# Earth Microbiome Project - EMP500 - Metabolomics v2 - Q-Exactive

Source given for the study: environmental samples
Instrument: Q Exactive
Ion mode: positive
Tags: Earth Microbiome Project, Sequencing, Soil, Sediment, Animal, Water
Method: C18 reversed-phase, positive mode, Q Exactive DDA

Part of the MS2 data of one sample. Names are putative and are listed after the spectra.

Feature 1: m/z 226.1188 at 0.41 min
110.0712	100 [C5H8N3+]
152.0818	76 [C7H10N3O+ loss of C3H6O2]
209.1284	57
226.1192	46 [C10H16N3O3+ (precursor)]
184.1080	42 [C8H14N3O2+ loss of C2H2O]
180.0767	18 [C8H10N3O2+ loss of C2H6O]
125.0709	11 [C6H9N2O+]
167.0814	9 [C8H11N2O2+ loss of C2H5NO]
166.0977	8 [C8H12N3O+ loss of C2H4O2]
84.0810	8 [C5H10N+]
124.0869	6 [C6H10N3+]
70.0654	5 [C4H8N+]
208.1087	5 [C10H14N3O2+ loss of H2O]
181.1334	4
123.0553	3
Feature 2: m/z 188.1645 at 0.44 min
129.0910	100 [C7H13O2+ loss of C3H9N]
188.1645	36 [C10H22NO2+ (precursor)]
111.0803	17 [C7H11O+ loss of C3H11NO]
58.0657	10 [C3H8N+]
60.0812	10 [C3H10N+]
102.0912	6 [C5H12NO+ loss of C5H10O]
98.0965	5 [C6H12N+ loss of C4H10O2]
69.0701	4
171.1496	3
72.0811	3
Feature 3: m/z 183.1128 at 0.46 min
124.0757	100 [C7H10NO+ loss of C2H5NO]
100.0757	41 [C5H10NO+ loss of C4H5NO]
183.1117	30 [C9H15N2O2+ (precursor)]
123.0918	24 [C7H11N2+ loss of C2H4O2]
165.0661	19
141.1021	16 [C7H13N2O+ loss of C2H2O]
166.0499	14
113.9638	14
96.0444	13 [C5H6NO+ loss of C4H9NO]
155.9739	8
98.0601	7 [C5H8NO+ loss of C4H7NO]
165.1023	6 [C9H13N2O+ loss of H2O]
177.9558	6
68.8846	5
131.9743	5
137.0703	5 [C7H9N2O+ loss of C2H6O]
56.0499	5 [C3H6N+]
98.9846	4
84.8951	4
83.1056	4

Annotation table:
1 (226.1188): C10H16N3O3+; most likely C10H15N3O3 as [M+H]+. No structure assigned.
Structure candidates for C10H15N3O3 [M+H]+, most likely first: ethyl (2S)-2-acetamido-3-(1H-imidazol-5-yl)propanoate, CCOC(=O)C(Cc1cnc[nH]1)NC(C)=O (in silico), p=0.19; something else, p=0.81
2 (188.1645): Composition C10H22NO2+; not identified further.
Structure candidates for C10H22NO2 [M]+, most likely first: (2-hydroxy-5-methyl-4-oxohexyl)-trimethylazanium, CC(C)C(=O)CC(O)C[N+](C)(C)C, p=0.17; CCCC(=O)CC(O)C[N+](C)(C)C (in silico), p=0.13; something else, p=0.70
3 (183.1128): Composition C9H15N2O2+; not identified further. (p = 0.97).
Structure candidates for C9H14N2O2 [M+H]+, most likely first: CC(=O)NCCCN1CC=CC1=O (in silico), p=0.09; CC#CC(=O)NCCCNC(C)=O (in silico), p=0.04; something else, p=0.87
